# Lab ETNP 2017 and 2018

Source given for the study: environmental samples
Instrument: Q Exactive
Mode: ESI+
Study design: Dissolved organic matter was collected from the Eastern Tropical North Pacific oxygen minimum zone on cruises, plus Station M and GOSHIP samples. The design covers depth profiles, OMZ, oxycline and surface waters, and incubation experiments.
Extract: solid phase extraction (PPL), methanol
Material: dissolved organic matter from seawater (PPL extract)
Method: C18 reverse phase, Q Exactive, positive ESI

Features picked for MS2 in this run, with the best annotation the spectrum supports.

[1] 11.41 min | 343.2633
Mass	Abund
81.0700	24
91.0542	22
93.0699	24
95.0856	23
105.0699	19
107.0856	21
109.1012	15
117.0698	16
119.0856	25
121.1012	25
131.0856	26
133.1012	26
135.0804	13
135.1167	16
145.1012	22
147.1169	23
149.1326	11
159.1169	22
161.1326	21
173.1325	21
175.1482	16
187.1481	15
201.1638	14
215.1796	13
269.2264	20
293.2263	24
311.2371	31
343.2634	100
Composition C23H35O2+; not identified further. Class: Fatty Acyls.
Assigned peaks: 81.0700 = C6H9+; 91.0542 = C7H7+; 93.0699 = C7H9+; 95.0856 = C7H11+; 105.0699 = C8H9+; 107.0856 = C8H11+; 109.1012 = C8H13+; 117.0698 = C9H9+; 119.0856 = C9H11+; 121.1012 = C9H13+; 131.0856 = C10H11+; 133.1012 = C10H13+; 135.0804 = C9H11O+; 135.1167 = C10H15+; 145.1012 = C11H13+; 147.1169 = C11H15+; 149.1326 = C11H17+; 159.1169 = C12H15+; 161.1326 = C12H17+; 173.1325 = C13H17+; 175.1482 = C13H19+; 187.1481 = C14H19+; 201.1638 = C15H21+; 215.1796 = C16H23+; 269.2264 = C20H29+ (C3H6O2 lost); 293.2263 = C22H29+ (CH6O2 lost); 311.2371 = C22H31O+ (CH4O lost); 343.2634 = C23H35O2+ (precursor)

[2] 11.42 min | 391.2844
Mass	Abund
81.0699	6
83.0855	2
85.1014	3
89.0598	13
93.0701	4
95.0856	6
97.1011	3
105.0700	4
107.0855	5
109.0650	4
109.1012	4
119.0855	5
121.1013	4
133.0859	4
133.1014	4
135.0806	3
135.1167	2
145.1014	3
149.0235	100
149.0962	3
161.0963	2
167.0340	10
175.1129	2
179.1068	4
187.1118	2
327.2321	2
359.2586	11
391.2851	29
Composition C24H39O4+; not identified further.
Assigned peaks: 81.0699 = C6H9+; 93.0701 = C7H9+; 95.0856 = C7H11+; 107.0855 = C8H11+; 109.1012 = C8H13+; 119.0855 = C9H11+; 133.1014 = C10H13+; 149.0235 = C8H5O3+; 167.0340 = C8H7O4+; 179.1068 = C11H15O2+; 359.2586 = C23H35O3+ (CH4O lost); 391.2851 = C24H39O4+ (precursor)

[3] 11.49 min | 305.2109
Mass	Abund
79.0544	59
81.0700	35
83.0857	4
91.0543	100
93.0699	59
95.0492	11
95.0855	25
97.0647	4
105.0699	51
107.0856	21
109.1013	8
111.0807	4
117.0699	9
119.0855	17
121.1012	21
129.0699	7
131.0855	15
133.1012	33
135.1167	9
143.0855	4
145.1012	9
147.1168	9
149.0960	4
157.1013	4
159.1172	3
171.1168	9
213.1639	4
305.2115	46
Composition C19H29O3+; not identified further.
Assigned peaks: 79.0544 = C6H7+; 81.0700 = C6H9+; 91.0543 = C7H7+; 93.0699 = C7H9+; 95.0492 = C6H7O+; 95.0855 = C7H11+; 97.0647 = C6H9O+; 105.0699 = C8H9+; 107.0856 = C8H11+; 109.1013 = C8H13+; 111.0807 = C7H11O+; 117.0699 = C9H9+; 119.0855 = C9H11+; 121.1012 = C9H13+; 129.0699 = C10H9+; 131.0855 = C10H11+; 133.1012 = C10H13+; 135.1167 = C10H15+; 143.0855 = C11H11+; 145.1012 = C11H13+; 147.1168 = C11H15+; 149.0960 = C10H13O+; 157.1013 = C12H13+; 171.1168 = C13H15+; 213.1639 = C16H21+ (C3H8O3 lost); 305.2115 = C19H29O3+ (precursor)

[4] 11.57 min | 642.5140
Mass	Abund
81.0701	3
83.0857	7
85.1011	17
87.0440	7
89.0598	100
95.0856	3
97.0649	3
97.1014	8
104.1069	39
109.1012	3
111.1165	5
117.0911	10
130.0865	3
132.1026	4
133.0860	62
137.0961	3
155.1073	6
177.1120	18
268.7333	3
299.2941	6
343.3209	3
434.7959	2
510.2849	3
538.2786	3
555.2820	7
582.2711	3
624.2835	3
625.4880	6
Composition C33H72NO10+; not identified further. Class: Organooxygen compounds.
Assigned peaks: 83.0857 = C6H11+; 85.1011 = C6H13+; 87.0440 = C4H7O2+; 89.0598 = C4H9O2+; 97.1014 = C7H13+; 111.1165 = C8H15+; 117.0911 = C6H13O2+; 133.0860 = C6H13O3+; 155.1073 = C9H15O2+; 177.1120 = C8H17O4+; 299.2941 = C19H39O2+; 625.4880 = C33H69O10+ (NH3 lost)

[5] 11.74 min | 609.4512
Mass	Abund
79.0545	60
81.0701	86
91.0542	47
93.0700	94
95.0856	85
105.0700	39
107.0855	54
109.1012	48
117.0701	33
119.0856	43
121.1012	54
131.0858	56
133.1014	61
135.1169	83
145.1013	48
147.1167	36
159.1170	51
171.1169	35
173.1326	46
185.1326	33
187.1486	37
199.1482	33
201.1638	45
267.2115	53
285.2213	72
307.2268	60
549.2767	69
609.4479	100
Composition C39H61O5+; not identified further.
Assigned peaks: 79.0545 = C6H7+; 81.0701 = C6H9+; 91.0542 = C7H7+; 93.0700 = C7H9+; 95.0856 = C7H11+; 105.0700 = C8H9+; 107.0855 = C8H11+; 109.1012 = C8H13+; 117.0701 = C9H9+; 119.0856 = C9H11+; 121.1012 = C9H13+; 131.0858 = C10H11+; 133.1014 = C10H13+; 135.1169 = C10H15+; 145.1013 = C11H13+; 147.1167 = C11H15+; 159.1170 = C12H15+; 171.1169 = C13H15+; 173.1326 = C13H17+; 185.1326 = C14H17+; 187.1486 = C14H19+; 199.1482 = C15H19+; 201.1638 = C15H21+; 267.2115 = C20H27+; 285.2213 = C20H29O+; 307.2268 = C19H31O3+; 609.4479 = C39H61O5+ (precursor)

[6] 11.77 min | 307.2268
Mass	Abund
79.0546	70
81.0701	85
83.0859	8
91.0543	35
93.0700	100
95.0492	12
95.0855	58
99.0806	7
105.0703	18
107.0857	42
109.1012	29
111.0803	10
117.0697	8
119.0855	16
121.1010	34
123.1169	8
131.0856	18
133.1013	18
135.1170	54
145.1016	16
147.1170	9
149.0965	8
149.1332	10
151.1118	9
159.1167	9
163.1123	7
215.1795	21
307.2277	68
Composition C19H31O3+; not identified further. Possibly an in-source product of 5.
Assigned peaks: 79.0546 = C6H7+; 81.0701 = C6H9+; 83.0859 = C6H11+; 91.0543 = C7H7+; 93.0700 = C7H9+; 95.0492 = C6H7O+; 95.0855 = C7H11+; 99.0806 = C6H11O+; 105.0703 = C8H9+; 107.0857 = C8H11+; 109.1012 = C8H13+; 111.0803 = C7H11O+; 117.0697 = C9H9+; 119.0855 = C9H11+; 121.1010 = C9H13+; 123.1169 = C9H15+; 131.0856 = C10H11+; 133.1013 = C10H13+; 135.1170 = C10H15+; 145.1016 = C11H13+; 147.1170 = C11H15+; 149.0965 = C10H13O+; 149.1332 = C11H17+; 151.1118 = C10H15O+; 159.1167 = C12H15+; 163.1123 = C11H15O+; 215.1795 = C16H23+ (C3H8O3 lost); 307.2277 = C19H31O3+ (precursor)

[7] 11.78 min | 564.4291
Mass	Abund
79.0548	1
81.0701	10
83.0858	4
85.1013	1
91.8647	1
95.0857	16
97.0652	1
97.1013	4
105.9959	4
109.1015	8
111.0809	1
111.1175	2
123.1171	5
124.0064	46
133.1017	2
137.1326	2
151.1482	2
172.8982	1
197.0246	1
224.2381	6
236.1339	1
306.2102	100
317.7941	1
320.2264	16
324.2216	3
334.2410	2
C30H62NO6S+; most likely C30H61NO6S as [M+H]+. No structure assigned. Class: Fatty Acyls.
Assigned peaks: 81.0701 = C6H9+; 83.0858 = C6H11+; 95.0857 = C7H11+; 105.9959 = C2H4NO2S+; 109.1015 = C8H13+; 123.1171 = C9H15+; 124.0064 = C2H6NO3S+; 224.2381 = C15H30N+; 306.2102 = C15H32NO3S+; 320.2264 = C16H34NO3S+
Structure candidates for C30H61NO6S [M+H]+, most likely first: 0.13 CCCCCCCCCCCCCC(O)C(=O)NC(CS(=O)(=O)O)C(O)CCCCCCCCCCCC; 0.87 none of these

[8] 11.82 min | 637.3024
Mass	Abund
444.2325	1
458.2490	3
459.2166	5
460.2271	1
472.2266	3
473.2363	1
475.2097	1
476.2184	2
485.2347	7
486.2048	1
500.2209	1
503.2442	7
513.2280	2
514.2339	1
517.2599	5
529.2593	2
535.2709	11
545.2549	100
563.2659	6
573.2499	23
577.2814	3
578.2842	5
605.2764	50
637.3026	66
C37H41N4O6+; most likely C37H40N4O6 as [M+H]+. No structure assigned. Class: Tetrapyrroles and derivatives.
Assigned peaks: 459.2166 = C29H31O5+; 485.2347 = C32H29N4O+; 535.2709 = C33H35N4O3+; 545.2549 = C34H33N4O3+ (C3H8O3 lost); 563.2659 = C34H35N4O4+ (C3H6O2 lost); 573.2499 = C35H33N4O4+ (C2H8O2 lost); 605.2764 = C36H37N4O5+ (CH4O lost); 637.3026 = C37H41N4O6+ (precursor)
Structure candidates for C37H40N4O6 [M+H]+, most likely first: 0.26 C=Cc1c(C)c2cc3nc(c(CC(=O)OC)c4nc(cc5[nH]c(cc1[nH]2)c(C)c5CC)C(C)=C4C(=O)OC)C(=CCC(=O)OC)C3C; 0.03 C=Cc1c(C)c2cc3nc(c(CCC(=O)OC)c4nc(cc5[nH]c(cc1[nH]2)c(C)c5CC)C(C)=C4C(=O)OC)C(CCC(=O)O)=C3C; 0.71 none of these

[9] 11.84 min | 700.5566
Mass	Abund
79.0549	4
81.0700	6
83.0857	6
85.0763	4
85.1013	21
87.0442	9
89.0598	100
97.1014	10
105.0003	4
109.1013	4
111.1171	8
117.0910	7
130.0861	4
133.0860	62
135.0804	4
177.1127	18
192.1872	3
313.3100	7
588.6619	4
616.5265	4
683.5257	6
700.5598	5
C36H78NO11+; most likely C36H74O11 as [M+NH4]+. No structure assigned. Class: Organooxygen compounds.
Assigned peaks: 81.0700 = C6H9+; 83.0857 = C6H11+; 85.1013 = C6H13+; 87.0442 = C4H7O2+; 89.0598 = C4H9O2+; 97.1014 = C7H13+; 111.1171 = C8H15+; 117.0910 = C6H13O2+; 133.0860 = C6H13O3+; 177.1127 = C8H17O4+; 313.3100 = C20H41O2+; 700.5598 = C36H78NO11+ (precursor)
Structure candidates for C36H74O11 [M+NH4]+, most likely first: 0.50 CCCCCCCCCCCCCCCCOCCOCCOCCOCCOCCOCCOCCOCCOCCOCCO; 0.50 none of these

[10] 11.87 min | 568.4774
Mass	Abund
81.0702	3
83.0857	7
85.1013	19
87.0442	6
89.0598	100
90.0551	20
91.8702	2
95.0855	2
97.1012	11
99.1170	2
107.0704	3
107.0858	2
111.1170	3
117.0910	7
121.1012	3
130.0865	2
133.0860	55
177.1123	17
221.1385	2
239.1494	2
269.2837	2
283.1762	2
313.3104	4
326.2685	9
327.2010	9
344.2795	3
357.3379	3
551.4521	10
Composition C30H66NO8+; not identified further. Class: Organooxygen compounds.
Assigned peaks: 83.0857 = C6H11+; 85.1013 = C6H13+; 87.0442 = C4H7O2+; 97.1012 = C7H13+; 117.0910 = C6H13O2+; 327.2010 = C14H31O8+; 551.4521 = C30H63O8+ (NH3 lost)

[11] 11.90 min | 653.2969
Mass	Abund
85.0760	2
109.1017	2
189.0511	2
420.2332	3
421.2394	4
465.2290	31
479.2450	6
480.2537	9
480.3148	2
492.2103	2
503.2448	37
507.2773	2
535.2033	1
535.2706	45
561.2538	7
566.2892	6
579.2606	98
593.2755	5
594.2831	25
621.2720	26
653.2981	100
C37H41N4O7+; most likely C37H40N4O7 as [M+H]+. No structure assigned. Class: Tetrapyrroles and derivatives.
Assigned peaks: 465.2290 = C29H29N4O2+; 479.2450 = C30H31N4O2+; 480.2537 = C32H34NO3+; 503.2448 = C32H31N4O2+; 566.2892 = C36H40NO5+ (CHN3O2 lost); 579.2606 = C34H35N4O5+ (C3H6O2 lost); 593.2755 = C35H37N4O5+ (C2H4O2 lost); 594.2831 = C35H38N4O5+•; 621.2720 = C36H37N4O6+ (CH4O lost); 653.2981 = C37H41N4O7+ (precursor)
Structure candidates for C37H40N4O7 [M+H]+, most likely first: 0.30 C=Cc1c(C)c2cc3nc(c4c5nc(cc6[nH]c(cc1[nH]2)c(C)c6CC)C(C)=C5C(=O)OC4(OC)C(=O)OC)C(CCC(=O)OC)C3C; 0.24 C=Cc1c2[nH]c(c1C)C=C1N=C(C(=C(O)C(=O)OC)C3=NC(=CC4=NC(=C2)C(C)=C4CC)C(C)=C3C(=O)OC)C(CCC(=O)OC)C1C; 0.03 CCC1=C(C=O)c2cc3[nH]c(cc4nc(c5c6[nH]c(cc1n2)c(C)c6C(=O)C5(OC)C(=O)OC)C(CCC(=O)OC)C4C)c(C)c3CC (in silico); 0.43 none of these

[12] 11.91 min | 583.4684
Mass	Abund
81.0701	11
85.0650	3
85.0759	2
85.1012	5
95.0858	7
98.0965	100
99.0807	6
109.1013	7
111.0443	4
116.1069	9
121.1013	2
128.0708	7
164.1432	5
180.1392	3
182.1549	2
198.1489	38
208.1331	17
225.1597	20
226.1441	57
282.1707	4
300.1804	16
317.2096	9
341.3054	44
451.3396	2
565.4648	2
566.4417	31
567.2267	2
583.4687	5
Tentative composition C33H63N2O6+.
Assigned peaks: 81.0701 = C6H9+; 85.1012 = C6H13+; 95.0858 = C7H11+; 98.0965 = C6H12N+; 99.0807 = C6H11O+; 109.1013 = C8H13+; 111.0443 = C6H7O2+; 116.1069 = C6H14NO+; 128.0708 = C6H10NO2+; 164.1432 = C11H18N+; 198.1489 = C11H20NO2+; 208.1331 = C12H18NO2+; 225.1597 = C12H21N2O2+; 226.1441 = C12H20NO3+; 300.1804 = C15H26NO5+; 341.3054 = C21H41O3+; 566.4417 = C33H60NO6+ (NH3 lost); 583.4687 = C33H63N2O6+ (precursor)

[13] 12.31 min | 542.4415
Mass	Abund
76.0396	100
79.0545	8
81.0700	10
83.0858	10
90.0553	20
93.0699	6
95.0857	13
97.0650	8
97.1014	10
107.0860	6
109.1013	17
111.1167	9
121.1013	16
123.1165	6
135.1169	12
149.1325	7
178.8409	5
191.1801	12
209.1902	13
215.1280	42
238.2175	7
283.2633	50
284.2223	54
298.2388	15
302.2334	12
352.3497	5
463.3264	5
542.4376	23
Composition C31H60NO6+; not identified further. Class: Carboxylic acids and derivatives.
Assigned peaks: 76.0396 = C2H6NO2+; 79.0545 = C6H7+; 81.0700 = C6H9+; 83.0858 = C6H11+; 90.0553 = C3H8NO2+; 93.0699 = C7H9+; 95.0857 = C7H11+; 97.0650 = C6H9O+; 97.1014 = C7H13+; 107.0860 = C8H11+; 109.1013 = C8H13+; 111.1167 = C8H15+; 121.1013 = C9H13+; 123.1165 = C9H15+; 135.1169 = C10H15+; 149.1325 = C11H17+; 191.1801 = C14H23+; 209.1902 = C14H25O+; 215.1280 = C11H19O4+; 238.2175 = C15H28NO+; 283.2633 = C18H35O2+; 284.2223 = C16H30NO3+; 302.2334 = C16H32NO4+; 542.4376 = C31H60NO6+ (precursor)

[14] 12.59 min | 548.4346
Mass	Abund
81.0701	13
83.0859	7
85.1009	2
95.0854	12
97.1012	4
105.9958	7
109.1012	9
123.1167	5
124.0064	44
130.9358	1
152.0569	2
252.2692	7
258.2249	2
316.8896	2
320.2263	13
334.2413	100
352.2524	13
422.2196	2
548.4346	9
Composition C30H62NO5S+; not identified further. Class: Fatty Acyls.
Assigned peaks: 81.0701 = C6H9+; 83.0859 = C6H11+; 95.0854 = C7H11+; 105.9958 = C2H4NO2S+; 109.1012 = C8H13+; 123.1167 = C9H15+; 124.0064 = C2H6NO3S+; 252.2692 = C17H34N+; 320.2263 = C16H34NO3S+; 334.2413 = C17H36NO3S+; 352.2524 = C17H38NO4S+; 548.4346 = C30H62NO5S+ (precursor)

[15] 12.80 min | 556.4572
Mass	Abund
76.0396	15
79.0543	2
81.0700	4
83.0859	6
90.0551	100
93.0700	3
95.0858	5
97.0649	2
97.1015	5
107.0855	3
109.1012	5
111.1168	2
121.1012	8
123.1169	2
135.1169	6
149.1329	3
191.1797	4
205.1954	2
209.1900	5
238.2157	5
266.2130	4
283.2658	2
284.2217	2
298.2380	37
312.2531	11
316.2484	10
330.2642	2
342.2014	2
Composition C32H62NO6+; not identified further. Class: Carboxylic acids and derivatives.
Assigned peaks: 76.0396 = C2H6NO2+; 81.0700 = C6H9+; 83.0859 = C6H11+; 90.0551 = C3H8NO2+; 95.0858 = C7H11+; 97.1015 = C7H13+; 109.1012 = C8H13+; 121.1012 = C9H13+; 135.1169 = C10H15+; 191.1797 = C14H23+; 209.1900 = C14H25O+; 238.2157 = C15H28NO+; 298.2380 = C17H32NO3+; 312.2531 = C18H34NO3+; 316.2484 = C17H34NO4+
